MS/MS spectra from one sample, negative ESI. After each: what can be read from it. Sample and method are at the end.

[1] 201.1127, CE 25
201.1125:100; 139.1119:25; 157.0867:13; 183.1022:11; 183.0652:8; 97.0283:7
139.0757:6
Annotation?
Ion formula C10H17O4-; adduct and structure open. Likely class: Fatty Acyls. RT 287 s.
Peak assignments: m/z 201.1125 C10H17O4- (precursor) | m/z 183.1022 C10H15O3- | m/z 157.0867 C8H13O3- | m/z 139.1119 C9H15O- | m/z 139.0757 C8H11O2-

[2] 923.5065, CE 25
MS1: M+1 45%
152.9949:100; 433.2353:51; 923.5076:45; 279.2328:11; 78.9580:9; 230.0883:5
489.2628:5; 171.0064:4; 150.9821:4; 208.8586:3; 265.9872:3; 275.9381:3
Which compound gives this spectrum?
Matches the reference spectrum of *OCC(O)COP(=O)(O)OCC(O)COP(=O)(O)OCC(O)CO* with * = 2 chains, 36:4 in total: C45H82O15P2, ion [M-H]-. Sum composition; the individual chains are not resolved. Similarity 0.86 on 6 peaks. RT 286 s.
Peak assignments: m/z 923.5076 C45H81O15P2- (precursor) | m/z 433.2353 C21H38O7P- | m/z 279.2328 C18H31O2- | m/z 171.0064 C3H8O6P- | m/z 152.9949 C3H6O5P-

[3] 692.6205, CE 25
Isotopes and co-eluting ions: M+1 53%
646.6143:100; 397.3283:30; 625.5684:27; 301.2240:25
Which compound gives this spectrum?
Ion formula C43H82NO5-; adduct and structure open. Likely class: Sphingolipids. RT 281 s.
Peak assignments: m/z 646.6143 C42H80NO3-

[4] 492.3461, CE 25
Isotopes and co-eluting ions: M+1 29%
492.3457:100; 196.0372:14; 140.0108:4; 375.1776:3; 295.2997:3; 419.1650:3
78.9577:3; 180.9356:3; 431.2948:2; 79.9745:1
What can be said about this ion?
Ion formula C25H51NO6P-; adduct and structure open. Likely class: Glycerophospholipids. RT 288 s.
Peak assignments: m/z 492.3457 C25H51NO6P- (precursor) | m/z 295.2997 C20H39O- | m/z 196.0372 C5H11NO5P- | m/z 140.0108 C2H7NO4P-

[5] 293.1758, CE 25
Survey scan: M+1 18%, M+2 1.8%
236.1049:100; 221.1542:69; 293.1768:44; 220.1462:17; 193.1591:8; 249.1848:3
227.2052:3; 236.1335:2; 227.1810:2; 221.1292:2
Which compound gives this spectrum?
Ion formula C17H25O4-; adduct and structure open. RT 288 s.
Peak assignments: m/z 293.1768 C17H25O4- (precursor) | m/z 236.1049 C13H16O4-• | m/z 221.1542 C14H21O2- | m/z 220.1462 C14H20O2-• | m/z 193.1591 C13H21O-

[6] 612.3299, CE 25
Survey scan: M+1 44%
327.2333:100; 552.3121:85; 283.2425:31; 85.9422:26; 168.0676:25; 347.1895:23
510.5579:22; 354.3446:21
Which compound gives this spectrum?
Level 3: LPC 22:6 | C30H50NO7P | [M+HCOO]-. Double-bond position and branching are not determined. RT 286 s.
Peak assignments: m/z 327.2333 C22H31O2- | m/z 283.2425 C21H31-

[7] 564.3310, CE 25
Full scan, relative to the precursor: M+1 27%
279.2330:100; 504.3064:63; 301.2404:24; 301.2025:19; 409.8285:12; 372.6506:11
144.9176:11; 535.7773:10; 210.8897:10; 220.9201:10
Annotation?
[M+HCOO]- of LPC 18:2, C26H50NO7P (rule-based lipid annotation). Double-bond position and branching are not determined. RT 285 s.
Peak assignments: m/z 301.2404 C20H31NO-• | m/z 301.2025 C16H29O5- | m/z 279.2330 C18H31O2-

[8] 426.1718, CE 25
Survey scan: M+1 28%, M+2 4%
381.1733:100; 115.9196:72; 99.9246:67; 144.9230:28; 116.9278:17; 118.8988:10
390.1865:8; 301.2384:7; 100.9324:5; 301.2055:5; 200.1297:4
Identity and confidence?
No annotation. RT 282 s.

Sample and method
Organism: Mus musculus
Acquired on: Thermo Q Exactive Plus Orbitrap
Study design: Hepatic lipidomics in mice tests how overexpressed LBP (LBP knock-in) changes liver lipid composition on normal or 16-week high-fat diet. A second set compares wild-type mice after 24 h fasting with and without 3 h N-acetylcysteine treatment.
Genotype: wild type
Treatment: 24 h fasting, no NAC
Method: negative mode, reversed phase C18
Material: liver
Data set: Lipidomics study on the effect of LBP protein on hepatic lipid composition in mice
